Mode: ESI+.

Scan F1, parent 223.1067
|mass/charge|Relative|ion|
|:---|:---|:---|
|84.0833|6||
|86.0962|23|C5H12N+|
|110.0721|10||
|116.0810|7||
|120.0799|84|C8H10N+|
|121.0846|7||
|129.1003|17||
|131.0501|8||
|136.0762|5|C8H10NO+|
|143.1161|15||
|149.0591|17|C9H9O2+|
|159.9661|8||
|166.0860|100|C9H12NO2+|
|167.0884|9||
|175.1170|9||
|177.1015|38|C10H13N2O+|
|186.0748|15||
|191.1293|6||
|206.1148|7||
|214.1297|8||
|218.0412|6||
|223.1083|81|C11H15N2O3+ (precursor)|
What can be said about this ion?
[M+H]+ of C11H14N2O3: Glycyl-phenylalanine, NCC(=O)NC(Cc1ccccc1)C(=O)O, or an isomer much like it. Likely class: Carboxylic acids and derivatives. RT 1.8 min.
Possible structures for C11H14N2O3 [M+H]+ (probability): Glycyl-phenylalanine, NCC(=O)NC(Cc1ccccc1)C(=O)O, p=92% | something else, p=8%

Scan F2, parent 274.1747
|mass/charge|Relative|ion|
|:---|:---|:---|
|84.0810|14|C5H10N+|
|86.0971|32|C5H12N+|
|115.0913|7||
|118.0857|23|C5H12NO2+|
|120.0837|14||
|129.1018|62|C6H13N2O+|
|130.0647|10|C9H8N+|
|130.0861|12|C6H12NO2+|
|130.1088|10||
|132.0799|8|C9H10N+|
|132.1042|10||
|133.0310|54||
|136.0755|23|C8H10NO+|
|143.0803|21|C6H11N2O2+|
|157.0972|100|C7H13N2O2+|
|158.0989|16||
|159.0788|9||
|187.1435|24|C9H19N2O2+|
|203.1364|8||
|204.1368|8||
|264.1347|14||
|274.1783|29|C12H24N3O4+ (precursor)|
Best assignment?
Ion C12H24N3O4+, likely [M+H]+ of C12H23N3O4; structure open. RT 1.8 min.

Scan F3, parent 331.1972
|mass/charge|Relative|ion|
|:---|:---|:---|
|86.0980|55||
|89.0724|14||
|116.0721|39||
|118.0832|17||
|132.1012|26|C6H14NO2+|
|141.1021|22|C7H13N2O+|
|169.0996|17||
|173.0878|13||
|183.1497|11|C10H19N2O+|
|185.1634|13|C10H21N2O+|
|186.1228|80|C8H16N3O2+|
|211.1437|21|C11H19N2O2+|
|213.1560|17||
|214.1189|78|C9H16N3O3+|
|215.0995|14||
|215.1215|13||
|217.1187|100|C9H17N2O4+|
|221.0924|12|C11H13N2O3+|
|312.1913|13||
|313.1852|12|C14H25N4O4+|
|314.1658|22||
|325.1722|12||
Identity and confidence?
Ion C14H27N4O5+, likely [M+H]+ of C14H26N4O5; structure open. RT 1.8 min.

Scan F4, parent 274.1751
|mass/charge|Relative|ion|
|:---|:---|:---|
|84.0815|15|C5H10N+|
|86.0974|67|C5H12N+|
|116.0696|15|C5H10NO2+|
|118.0868|25|C5H12NO2+|
|129.1023|100|C6H13N2O+|
|130.1042|18||
|132.1004|19|C6H14NO2+|
|133.0328|46||
|136.0750|23|C8H10NO+|
|143.0796|32||
|147.1134|28|C6H15N2O2+|
|157.0961|86|C7H13N2O2+|
|158.1014|17||
|159.0890|17||
|164.0707|12|C9H10NO2+|
|175.1208|32||
|187.1413|24||
|203.1390|35|C9H19N2O3+|
|204.1416|12||
|215.1353|13||
|272.1717|13||
|274.1745|42|C12H24N3O4+ (precursor)|
What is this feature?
Ion C12H24N3O4+, likely [M+H]+ of C12H23N3O4; structure open. RT 1.8 min.

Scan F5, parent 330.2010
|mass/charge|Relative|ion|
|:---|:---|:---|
|86.0982|19||
|110.0706|6|C5H8N3+|
|116.0707|10|C5H10NO2+|
|132.1026|11|C6H14NO2+|
|141.1022|6|C7H13N2O+|
|147.1135|8|C6H15N2O2+|
|152.0690|6|C8H10NO2+|
|173.0895|10||
|183.1491|10|C10H19N2O+|
|185.0892|6||
|186.1212|21||
|201.0857|17|C8H13N2O4+|
|203.1357|8||
|211.1461|9||
|213.1620|6||
|214.1167|24|C9H16N3O3+|
|215.0995|8||
|217.1179|100|C9H17N2O4+|
|218.1238|9||
|312.1917|8|C15H26N3O4+|
|328.1278|8||
|330.2011|95|C15H28N3O5+ (precursor)|
What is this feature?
Ion C15H28N3O5+, likely [M+H]+ of C15H27N3O5; structure open. RT 1.8 min.
Possible structures for C15H27N3O5 [M+H]+ (probability): Ile-Pro-Thr, CCC(C)C(N)C(=O)N1CCCC1C(=O)NC(C(=O)O)C(C)O, p=19% | Leu-Pro-Thr, CC(C)CC(N)C(=O)N1CCCC1C(=O)NC(C(=O)O)C(C)O, p=6% | Ile-Thr-Pro, CCC(C)C(N)C(=O)NC(C(=O)N1CCCC1C(=O)O)C(C)O, p=3% | something else, p=72%

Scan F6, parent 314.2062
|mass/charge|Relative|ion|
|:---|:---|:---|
|86.0973|4|C5H12N+|
|116.0703|5|C5H10NO2+|
|120.0805|4|C8H10N+|
|129.1023|6|C6H13N2O+|
|136.0746|3||
|137.0753|3||
|143.1166|3||
|147.1111|4|C6H15N2O2+|
|156.0780|5||
|169.1326|6|C9H17N2O+|
|173.1287|4||
|175.1142|3||
|185.0950|5|C13H13O+|
|197.1284|13|C10H17N2O2+|
|215.1383|100|C10H19N2O3+|
|216.1390|10||
|229.1516|9||
|240.1829|3||
|268.1993|4||
|312.1876|4||
|312.6652|4||
|314.2058|91|C15H28N3O4+ (precursor)|
What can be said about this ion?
Ion C15H28N3O4+, likely [M+H]+ of C15H27N3O4; structure open. RT 1.9 min.

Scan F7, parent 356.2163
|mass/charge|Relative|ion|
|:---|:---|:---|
|86.0969|10|C5H12N+|
|110.0717|12|C5H8N3+|
|116.0704|6|C5H10NO2+|
|120.0796|8|C8H10N+|
|130.0859|3|C6H12NO2+|
|136.0758|3|C8H10NO+|
|143.1161|3||
|147.1118|4|C6H15N2O2+|
|156.0761|14|C6H10N3O2+|
|183.1151|5|C14H15+|
|197.1259|4||
|199.1080|3|C9H15N2O3+|
|227.0946|4|C14H13NO2+•|
|229.1537|4|C11H21N2O3+|
|243.1339|3|C11H19N2O4+|
|310.2137|12|C16H28N3O3+|
|340.1469|4||
|341.2211|5||
|342.2132|3||
|354.1713|3||
|354.2032|6||
|356.2166|100|C17H30N3O5+ (precursor)|
Annotation?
Best ion formula, uncertain: C17H30N3O5+. RT 2.0 min.

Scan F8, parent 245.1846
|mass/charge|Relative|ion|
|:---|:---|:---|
|84.0802|3|C5H10N+|
|86.0973|41|C5H12N+|
|97.0656|2|C6H9O+|
|102.0361|3||
|110.0710|2||
|114.0573|2||
|114.0919|8|C6H12NO+|
|129.1024|5|C6H13N2O+|
|132.1027|11|C6H14NO2+|
|143.1189|2||
|147.1116|3|C6H15N2O2+|
|162.1022|2||
|171.1513|2||
|173.1243|2||
|182.1550|2||
|199.1773|4||
|200.1881|2||
|224.1147|2||
|227.1768|3||
|228.1575|8|C12H22NO3+|
|229.1573|2||
|245.1844|100|C12H25N2O3+ (precursor)|
What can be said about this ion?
Ion C12H25N2O3+, likely [M+H]+ of C12H24N2O3; structure open. Likely class: Carboxylic acids and derivatives. RT 2.0 min.
Possible structures for C12H24N2O3 [M+H]+ (probability): 2-(6-aminohexanoylamino)-4-methylpentanoic acid, CC(C)CC(NC(=O)CCCCCN)C(=O)O, p=21% | 2-(6-aminohexanoylamino)-3-methylpentanoic acid, CCC(C)C(NC(=O)CCCCCN)C(=O)O, p=8% | N-(6-aminohexanoyl)-6-aminohexanoic acid, NCCCCCC(=O)NCCCCCC(=O)O, p=7% | something else, p=64%

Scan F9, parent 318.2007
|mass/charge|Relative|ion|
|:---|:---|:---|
|86.0977|27||
|102.0914|9|C5H12NO+|
|116.0688|10||
|120.0799|14|C8H10N+|
|128.1067|7|C7H14NO+|
|129.1033|11||
|136.0757|7|C8H10NO+|
|150.0549|7|C8H8NO2+|
|155.0819|9|C7H11N2O2+|
|159.1122|100|C7H15N2O2+|
|160.1170|10||
|173.0887|11||
|173.1275|52|C8H17N2O2+|
|174.1339|11||
|187.1068|79|C8H15N2O3+|
|187.1443|7|C9H19N2O2+|
|201.1230|35|C9H17N2O3+|
|202.1268|9||
|244.1657|9|C11H22N3O3+|
|289.6803|7||
|316.2110|17||
|318.2028|25|C14H28N3O5+ (precursor)|
Best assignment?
Ion C14H28N3O5+, likely [M+H]+ of C14H27N3O5; structure open. Likely class: Carboxylic acids and derivatives. RT 2.0 min.
Possible structures for C14H27N3O5 [M+H]+ (probability): Ser-Val-Ile, CCC(C)C(NC(=O)C(NC(=O)C(N)CO)C(C)C)C(=O)O, p=12% | Ser-Val-Leu, CC(C)CC(NC(=O)C(NC(=O)C(N)CO)C(C)C)C(=O)O, p=6% | something else, p=82%

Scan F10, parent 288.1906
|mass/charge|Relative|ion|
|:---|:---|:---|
|86.0981|53||
|87.1023|12||
|116.0706|43|C5H10NO2+|
|117.0730|21||
|118.0854|14|C5H12NO2+|
|120.0819|8||
|129.1019|100|C6H13N2O+|
|130.1024|10||
|132.1024|35|C6H14NO2+|
|143.1166|67|C7H15N2O+|
|144.1210|14||
|147.1122|9|C6H15N2O2+|
|157.0963|92|C7H13N2O2+|
|158.1078|8||
|171.1117|48|C8H15N2O2+|
|172.1139|7||
|175.1081|8|C7H15N2O3+|
|201.1201|6||
|270.1811|8|C13H24N3O3+|
|271.1008|6||
|279.1682|7||
|288.1907|38|C13H26N3O4+ (precursor)|
Annotation?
Ion C13H26N3O4+, likely [M+H]+ of C13H25N3O4; structure open. RT 2.0 min.
Possible structures for C13H25N3O4 [M+H]+ (probability): Gly-Val-Leu, CC(C)CC(NC(=O)C(NC(=O)CN)C(C)C)C(=O)O, p=16% | Gly-Leu-Val, CC(C)CC(NC(=O)CN)C(=O)NC(C(=O)O)C(C)C, p=11% | Gly-Val-Ile, CCC(C)C(NC(=O)C(NC(=O)CN)C(C)C)C(=O)O, p=9% | Gly-Ile-Val, CCC(C)C(NC(=O)CN)C(=O)NC(C(=O)O)C(C)C, p=7% | something else, p=57%

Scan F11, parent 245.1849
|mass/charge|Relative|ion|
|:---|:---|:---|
|86.0972|50|C5H12N+|
|114.0911|16|C6H12NO+|
|120.0822|7||
|129.0999|3||
|130.0868|3|C6H12NO2+|
|132.1018|27|C6H14NO2+|
|147.1127|4|C6H15N2O2+|
|153.0759|3||
|158.0884|3||
|166.0636|3||
|173.0904|3|C7H13N2O3+|
|182.1533|5|C11H20NO+|
|199.1057|3||
|199.1795|5|C11H23N2O+|
|220.1540|2||
|226.1147|3||
|227.1748|3|C12H23N2O2+|
|228.1627|6||
|232.1391|2||
|233.0856|3||
|238.1425|2||
|245.1845|100|C12H25N2O3+ (precursor)|
What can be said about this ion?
Ion C12H25N2O3+, likely [M+H]+ of C12H24N2O3; structure open. Likely class: Carboxylic acids and derivatives. RT 2.0 min.
Possible structures for C12H24N2O3 [M+H]+ (probability): 2-(6-aminohexanoylamino)-4-methylpentanoic acid, CC(C)CC(NC(=O)CCCCCN)C(=O)O, p=21% | 2-(6-aminohexanoylamino)-3-methylpentanoic acid, CCC(C)C(NC(=O)CCCCCN)C(=O)O, p=8% | N-(6-aminohexanoyl)-6-aminohexanoic acid, NCCCCCC(=O)NCCCCCC(=O)O, p=7% | something else, p=64%

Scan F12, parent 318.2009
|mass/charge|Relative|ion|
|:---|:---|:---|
|84.0811|6|C5H10N+|
|86.0979|29||
|102.0924|6||
|114.0891|5||
|116.0694|17|C5H10NO2+|
|120.0832|12||
|130.0664|5||
|130.0881|7||
|132.1003|10|C6H14NO2+|
|136.0781|11||
|143.1151|6||
|150.0664|5|C7H8N3O+|
|159.1121|100|C7H15N2O2+|
|160.1166|12||
|171.1480|5|C9H19N2O+|
|173.0919|12|C7H13N2O3+|
|173.1279|24|C8H17N2O2+|
|187.1073|62|C8H15N2O3+|
|201.1198|7||
|227.1754|7|C12H23N2O2+|
|316.2088|22||
|318.2041|18|C14H28N3O5+ (precursor)|
Annotation?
Ion C14H28N3O5+, likely [M+H]+ of C14H27N3O5; structure open. RT 2.1 min.
Possible structures for C14H27N3O5 [M+H]+ (probability): Ser-Val-Ile, CCC(C)C(NC(=O)C(NC(=O)C(N)CO)C(C)C)C(=O)O, p=12% | Ser-Val-Leu, CC(C)CC(NC(=O)C(NC(=O)C(N)CO)C(C)C)C(=O)O, p=6% | something else, p=82%

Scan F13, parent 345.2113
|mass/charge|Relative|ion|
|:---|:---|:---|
|84.0812|10|C5H10N+|
|86.0968|45|C5H12N+|
|116.0706|24|C5H10NO2+|
|120.0807|12|C8H10N+|
|127.0869|12|C6H11N2O+|
|132.1018|12|C6H14NO2+|
|141.1026|24|C7H13N2O+|
|152.0709|18|C8H10NO2+|
|169.0954|16|C8H13N2O2+|
|186.1218|100|C8H16N3O2+|
|187.1253|11||
|200.1377|30|C9H18N3O2+|
|201.1217|14|C9H17N2O3+|
|203.0801|19||
|214.1183|79|C9H16N3O3+|
|215.1366|65||
|228.1307|32||
|231.1707|11|C11H23N2O3+|
|241.1514|14|C7H21N4O5+|
|329.1631|11||
|343.1850|13||
|345.2117|53|C15H29N4O5+ (precursor)|
Identity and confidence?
Ion C15H29N4O5+, likely [M+H]+ of C15H28N4O5; structure open. RT 2.1 min.
Possible structures for C15H28N4O5 [M+H]+ (probability): Asn-Val-Ile, CCC(C)C(NC(=O)C(NC(=O)C(N)CC(N)=O)C(C)C)C(=O)O, p=7% | Asn-Val-Leu, CC(C)CC(NC(=O)C(NC(=O)C(N)CC(N)=O)C(C)C)C(=O)O, p=5% | Asn-Ile-Val, CCC(C)C(NC(=O)C(N)CC(N)=O)C(=O)NC(C(=O)O)C(C)C, p=3% | something else, p=85%

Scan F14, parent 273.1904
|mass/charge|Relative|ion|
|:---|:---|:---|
|84.0464|2||
|84.0818|2||
|86.0981|9||
|100.0756|4|C5H10NO+|
|104.0545|2||
|116.0736|3||
|120.0814|5|C8H10N+|
|132.1003|2||
|142.0892|2||
|147.1111|4|C6H15N2O2+|
|160.1071|17|C6H14N3O2+|
|168.1369|14|C10H18NO+|
|204.1331|3|C8H18N3O3+|
|213.1595|4|C11H21N2O2+|
|214.1434|31|C11H20NO3+|
|215.1449|3||
|231.0754|2||
|244.1712|2||
|249.1249|2||
|256.1705|2||
|257.0837|4||
|273.1909|100|C12H25N4O3+ (precursor)|
Annotation?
Ion C12H25N4O3+, likely [M+H]+ of C12H24N4O3; structure open. Likely class: Carboxylic acids and derivatives. RT 2.1 min.
Possible structures for C12H24N4O3 [M+H]+ (probability): CCC(C)C(NC(=O)CCCCNC(=N)N)C(=O)O (in silico), p=13% | CC(C)CC(NC(=O)CCCCNC(=N)N)C(=O)O (in silico), p=8% | something else, p=79%

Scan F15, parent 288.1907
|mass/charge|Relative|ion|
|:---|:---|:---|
|84.0825|21||
|86.0982|92||
|87.0994|14||
|110.0718|13|C5H8N3+|
|116.0696|39|C5H10NO2+|
|118.0874|15||
|129.1024|82|C6H13N2O+|
|131.0853|13|C10H11+|
|132.1004|12|C6H14NO2+|
|143.1180|77|C7H15N2O+|
|144.1201|17||
|157.0959|75|C7H13N2O2+|
|171.1116|100|C8H15N2O2+|
|172.1101|10||
|189.1183|17||
|199.0843|15|C9H13NO4+•|
|235.1293|10||
|269.1898|19||
|271.1333|15||
|271.1613|12||
|272.1222|12||
|288.1913|91|C13H26N3O4+ (precursor)|
Identity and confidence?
Ion C13H26N3O4+, likely [M+H]+ of C13H25N3O4; structure open. RT 2.1 min.
Possible structures for C13H25N3O4 [M+H]+ (probability): Gly-Val-Leu, CC(C)CC(NC(=O)C(NC(=O)CN)C(C)C)C(=O)O, p=16% | Gly-Leu-Val, CC(C)CC(NC(=O)CN)C(=O)NC(C(=O)O)C(C)C, p=11% | Gly-Val-Ile, CCC(C)C(NC(=O)C(NC(=O)CN)C(C)C)C(=O)O, p=9% | Gly-Ile-Val, CCC(C)C(NC(=O)CN)C(=O)NC(C(=O)O)C(C)C, p=7% | something else, p=57%

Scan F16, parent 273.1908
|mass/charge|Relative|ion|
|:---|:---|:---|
|86.0963|15|C5H12N+|
|100.0771|4||
|116.0696|4|C5H10NO2+|
|120.0793|6|C8H10N+|
|129.1026|5|C6H13N2O+|
|147.1134|3|C6H15N2O2+|
|160.1075|46|C6H14N3O2+|
|162.0696|4||
|168.1372|18|C10H18NO+|
|175.1190|4|C6H15N4O2+|
|179.0693|3||
|197.0804|6||
|213.1576|7|C11H21N2O2+|
|214.1429|36|C11H20NO3+|
|215.1438|6||
|229.1167|4||
|230.0884|6||
|240.1204|4||
|256.1655|3|C12H22N3O3+|
|257.0831|4||
|257.1645|3||
|273.1904|100|C12H25N4O3+ (precursor)|
Annotation?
Ion C12H25N4O3+, likely [M+H]+ of C12H24N4O3; structure open. RT 2.1 min.
Possible structures for C12H24N4O3 [M+H]+ (probability): CCC(C)C(NC(=O)CCCCNC(=N)N)C(=O)O (in silico), p=13% | CC(C)CC(NC(=O)CCCCNC(=N)N)C(=O)O (in silico), p=8% | something else, p=79%

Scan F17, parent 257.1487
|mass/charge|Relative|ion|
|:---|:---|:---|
|86.0963|14|C5H12N+|
|97.0679|6||
|100.0436|7||
|110.0739|7||
|112.0764|87|C6H10NO+|
|118.0843|7||
|120.0813|7|C8H10N+|
|129.1051|7||
|133.0249|6|C3H5N2O4+|
|138.0689|9||
|140.0699|100|C7H10NO2+|
|141.0726|14||
|147.1172|9|C11H15+|
|163.0659|6||
|201.1261|8||
|211.1445|14|C11H19N2O2+|
|215.1368|10|C10H19N2O3+|
|223.1518|6||
|239.1355|12||
|240.1376|6||
|242.1273|6||
|257.1454|35||
What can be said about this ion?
Ion formula C12H21N2O4+; adduct and structure open. Likely class: Carboxylic acids and derivatives. RT 2.1 min.

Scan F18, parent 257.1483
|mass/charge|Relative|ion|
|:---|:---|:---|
|84.0823|17||
|85.1003|7|C6H13+|
|86.0956|55|C5H12N+|
|112.0763|59|C6H10NO+|
|116.0667|15||
|118.0891|16||
|129.0996|12||
|135.0829|7||
|140.0695|100|C7H10NO2+|
|141.0745|13||
|143.0479|7|C10H7O+|
|166.0640|7||
|168.0454|8||
|179.0701|8|C10H11O3+|
|181.1327|8|C10H17N2O+|
|211.1409|9||
|213.1325|9||
|238.1339|9||
|240.1500|10||
|245.1349|8||
|249.8228|10||
|257.1479|25|C12H21N2O4+ (precursor)|
Best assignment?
Ion formula C12H21N2O4+; adduct and structure open. RT 2.1 min.

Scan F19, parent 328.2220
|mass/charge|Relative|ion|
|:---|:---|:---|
|86.0974|19|C5H12N+|
|100.0753|3|C5H10NO+|
|116.0713|23|C5H10NO2+|
|167.1529|5|C10H19N2+|
|169.1345|4||
|183.1464|3||
|184.0947|2||
|185.1630|3|C10H21N2O+|
|196.1329|7|C11H18NO2+|
|197.1286|5|C10H17N2O2+|
|211.1438|3|C11H19N2O2+|
|212.0894|3|C10H14NO4+|
|213.1591|56|C11H21N2O2+|
|214.1598|6||
|215.1389|13|C10H19N2O3+|
|216.1396|2||
|229.1535|28|C11H21N2O3+|
|230.1544|4||
|231.1696|2|C11H23N2O3+|
|311.1962|4|C16H27N2O4+|
|326.2074|2||
|328.2216|100|C16H30N3O4+ (precursor)|
Best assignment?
Ion formula C16H30N3O4+; adduct and structure open. Likely class: Carboxylic acids and derivatives. RT 2.3 min.

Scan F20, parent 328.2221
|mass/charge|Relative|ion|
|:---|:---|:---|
|86.0974|14|C5H12N+|
|100.0762|2|C5H10NO+|
|116.0707|25|C5H10NO2+|
|136.0754|2||
|167.1538|3|C10H19N2+|
|168.1378|2||
|169.1320|2||
|183.1466|2||
|184.0943|2||
|185.1644|2||
|196.1314|6|C11H18NO2+|
|197.1284|3|C10H17N2O2+|
|211.1433|3|C11H19N2O2+|
|212.0887|3||
|213.1582|56|C11H21N2O2+|
|214.1602|6||
|215.1384|5|C10H19N2O3+|
|229.1533|26|C11H21N2O3+|
|230.1574|5||
|311.1569|6||
|311.1968|5|C16H27N2O4+|
|328.2226|100|C16H30N3O4+ (precursor)|
Best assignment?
Ion formula C16H30N3O4+; adduct and structure open. Likely class: Carboxylic acids and derivatives. RT 2.3 min.

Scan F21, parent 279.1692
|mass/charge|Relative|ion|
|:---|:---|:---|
|84.0830|16||
|86.0954|21|C5H12N+|
|116.0655|7||
|119.0897|7||
|120.0801|100|C8H10N+|
|136.0726|8||
|152.1043|5||
|158.1262|6||
|159.0882|7||
|175.1194|8||
|184.0891|5||
|197.1320|7||
|216.1133|5||
|218.1209|6||
|229.1518|5||
|233.1637|8|C14H21N2O+|
|236.1295|6||
|252.1289|7||
|260.1637|6||
|266.1520|6||
|277.1521|7||
|279.1685|41|C15H23N2O3+ (precursor)|
Identity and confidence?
Ion C15H23N2O3+, likely [M+H]+ of C15H22N2O3; structure open. RT 2.3 min.

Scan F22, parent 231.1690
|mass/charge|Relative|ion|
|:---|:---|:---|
|84.8656|2||
|86.0968|35|C5H12N+|
|87.1074|2||
|102.0293|1||
|131.9162|2||
|132.1008|15|C6H14NO2+|
|143.1205|1||
|144.0182|2||
|154.1240|2||
|160.0964|2|C7H14NO3+|
|164.1309|2||
|185.1674|11||
|188.0479|1||
|189.0062|2||
|190.0913|2||
|197.1483|2||
|212.1638|3||
|214.1420|2|C11H20NO3+|
|223.1528|2||
|229.0805|5||
|229.1035|2||
|231.1686|100|C11H23N2O3+ (precursor)|
Identity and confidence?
Ion C11H23N2O3+, likely [M+H]+ of C11H22N2O3; structure open. RT 2.5 min.

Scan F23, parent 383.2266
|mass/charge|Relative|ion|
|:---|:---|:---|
|84.0825|12||
|86.0973|38|C5H12N+|
|104.0552|9||
|116.0696|38|C5H10NO2+|
|127.0856|37|C6H11N2O+|
|129.1019|12|C6H13N2O+|
|136.0728|16||
|143.1162|8|C7H15N2O+|
|155.0802|100|C7H11N2O2+|
|156.0790|16|C11H10N+|
|157.0663|8||
|173.1261|14||
|215.1354|20||
|217.1329|10|C13H17N2O+|
|240.1674|30||
|268.1648|90|C13H22N3O3+|
|269.1656|10||
|270.1801|13|C13H24N3O3+|
|346.2314|8||
|364.2542|8||
|381.1872|9||
|383.2288|53|C18H31N4O5+ (precursor)|
What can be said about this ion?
Ion C18H31N4O5+, likely [M+H]+ of C18H30N4O5; structure open. Likely class: Polypeptides. RT 2.5 min.
Possible structures for C18H30N4O5 [M+H]+ (probability): CCC(C)C(NC(=O)C1CCCN1C(=O)CN)C(=O)N1CCCC1C(=O)O, p=15% | CC(C)CC(NC(=O)C1CCCN1C(=O)CN)C(=O)N1CCCC1C(=O)O (in silico), p=4% | something else, p=81%

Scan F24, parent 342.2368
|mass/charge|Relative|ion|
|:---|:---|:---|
|86.0971|16|C5H12N+|
|116.0711|6||
|120.0815|4||
|129.1024|3||
|132.1001|3||
|136.0764|2||
|165.1050|2||
|183.1465|7||
|197.1289|5||
|199.1773|5||
|211.1416|19||
|227.1746|4||
|228.1222|2||
|229.1533|92|C11H21N2O3+|
|230.1495|3||
|235.1495|2||
|269.1967|2||
|287.1971|6||
|340.1650|4||
|340.2088|3||
|342.2378|100|C17H32N3O4+ (precursor)|
What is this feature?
Tentative: diprotin A (C17H31N3O4, [M+H]+), C1CCN(C(=O)C(N)C(C)CC)C1C(=O)NC(C(=O)O)C(C)CC, or a close isomer. (Carboxylic acids and derivatives). RT 2.5 min.

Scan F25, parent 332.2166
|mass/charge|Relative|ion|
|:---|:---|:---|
|84.0805|7|C5H10N+|
|85.0398|5|C3H5N2O+|
|86.0976|42||
|87.1019|5||
|116.0727|6||
|120.0818|11||
|130.0648|8|C9H8N+|
|132.1018|16|C6H14NO2+|
|136.0747|11|C8H10NO+|
|160.1328|5|C8H18NO2+|
|173.1288|100|C8H17N2O2+|
|174.1310|12||
|175.0848|6|C10H11N2O+|
|187.1380|5||
|201.1217|64|C9H17N2O3+|
|203.0844|5||
|221.0873|13||
|245.1006|14||
|245.1866|8|C12H25N2O3+|
|303.1720|5||
|330.2051|5||
|332.2146|32|C15H30N3O5+ (precursor)|
Annotation?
Ion C15H30N3O5+, likely [M+H]+ of C15H29N3O5; structure open. Likely class: Carboxylic acids and derivatives. RT 2.5 min.
Possible structures for C15H29N3O5 [M+H]+ (probability): Ser-Leu-Leu, CC(C)CC(NC(=O)C(CC(C)C)NC(=O)C(N)CO)C(=O)O, p=23% | Ser-Leu-Ile, CCC(C)C(NC(=O)C(CC(C)C)NC(=O)C(N)CO)C(=O)O, p=9% | Ser-Ile-Leu, CCC(C)C(NC(=O)C(N)CO)C(=O)NC(CC(C)C)C(=O)O, p=7% | Ser-Ile-Ile, CCC(C)C(NC(=O)C(NC(=O)C(N)CO)C(C)CC)C(=O)O, p=5% | something else, p=56%

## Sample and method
Organism or sample type: Mus musculus
Instrument: maXis
Preparation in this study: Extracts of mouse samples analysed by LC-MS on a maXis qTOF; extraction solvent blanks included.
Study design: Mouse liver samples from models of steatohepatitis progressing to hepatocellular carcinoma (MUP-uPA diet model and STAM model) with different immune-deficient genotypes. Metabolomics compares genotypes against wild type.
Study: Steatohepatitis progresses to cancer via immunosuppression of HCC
